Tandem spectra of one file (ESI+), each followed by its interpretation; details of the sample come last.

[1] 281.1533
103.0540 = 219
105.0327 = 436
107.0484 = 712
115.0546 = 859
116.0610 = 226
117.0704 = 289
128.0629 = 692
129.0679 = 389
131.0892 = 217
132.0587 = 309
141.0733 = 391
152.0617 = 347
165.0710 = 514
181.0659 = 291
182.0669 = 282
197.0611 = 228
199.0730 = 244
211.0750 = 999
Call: The ion is C19H21O2+. RT 4.6 min.
Peak assignments: 103.0540: C8H7+; 105.0327: C7H5O+; 107.0484: C7H7O+; 115.0546: C9H7+; 116.0610: C9H8+•; 117.0704: C9H9+; 128.0629: C10H8+•; 152.0617: C12H8+•; 211.0750: C14H11O2+ (C5H10 lost)
Possible structures (probability): Oc1ccc2cc1Oc1ccc(cc1)CCCC=CCC2 as [M+H]+, p=0.30; Acerogenin B, Oc1ccc2cc1Oc1ccc(cc1)CCCCC(O)CC2 as [M+H-H2O]+, p=0.05; something else, p=0.65

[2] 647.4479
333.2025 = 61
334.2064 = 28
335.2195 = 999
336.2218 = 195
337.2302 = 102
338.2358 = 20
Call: The ion is C36H64NaO8+. RT 5.1 min.
Peak assignments: 333.2025: C18H30NaO4+

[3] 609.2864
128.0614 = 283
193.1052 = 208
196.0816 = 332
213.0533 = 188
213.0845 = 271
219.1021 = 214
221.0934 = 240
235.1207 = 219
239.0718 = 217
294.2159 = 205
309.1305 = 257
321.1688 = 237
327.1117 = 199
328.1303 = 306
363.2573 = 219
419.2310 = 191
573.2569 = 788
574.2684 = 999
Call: C29H35F2N10O3+ fits the precursor and fragments; [M+H]+ of C29H34F2N10O3. Structure not assigned. RT 5.6 min.
Peak assignments: 128.0614: C5H7FN3+; 221.0934: C9H10FN6+; 235.1207: C8H16FN4O3+; 239.0718: C13H8FN4+; 573.2569: C29H32FN9O3+•; 574.2684: C29H33FN9O3+ (H2FN lost)

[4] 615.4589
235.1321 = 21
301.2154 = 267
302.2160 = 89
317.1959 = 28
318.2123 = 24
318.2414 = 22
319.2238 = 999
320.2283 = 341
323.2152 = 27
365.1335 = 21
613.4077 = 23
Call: The ion is C36H64NaO6+. Likely class: Fatty Acyls. RT 5.7 min.
Peak assignments: 319.2238: C18H32NaO3+

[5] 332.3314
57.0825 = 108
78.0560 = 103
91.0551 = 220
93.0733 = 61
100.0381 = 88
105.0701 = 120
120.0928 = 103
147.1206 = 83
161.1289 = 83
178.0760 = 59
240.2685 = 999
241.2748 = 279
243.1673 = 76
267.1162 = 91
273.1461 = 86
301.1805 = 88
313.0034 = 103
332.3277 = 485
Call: Benzyl-dimethyl-tetradecylammonium, CCCCCCCCCCCCCC[N+](C)(C)Cc1ccccc1 or a close isomer (C23H42N, [M]+). Likely class: Benzene and substituted derivatives. RT 5.8 min.
Peak assignments: 91.0551: C7H7+; 105.0701: C8H9+; 120.0928: C9H12+•; 240.2685: C16H34N+ (C7H8 lost); 332.3277: C23H42N+ precursor
Possible structures (probability): Benzyl-dimethyl-tetradecylammonium, CCCCCCCCCCCCCC[N+](C)(C)Cc1ccccc1 as [M]+, p=0.44; N-benzylhexadecan-1-amine, CCCCCCCCCCCCCCCCNCc1ccccc1 as [M+H]+, p=0.05; something else, p=0.51

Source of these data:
Organism listed for the study: Homo sapiens
Mass spectrometer: maXis
Study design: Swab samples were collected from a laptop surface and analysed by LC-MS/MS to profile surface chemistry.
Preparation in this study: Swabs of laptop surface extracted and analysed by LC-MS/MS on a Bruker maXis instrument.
Material: laptop surface swab
Setting: laptop surface
Dataset: laptop v3
Repository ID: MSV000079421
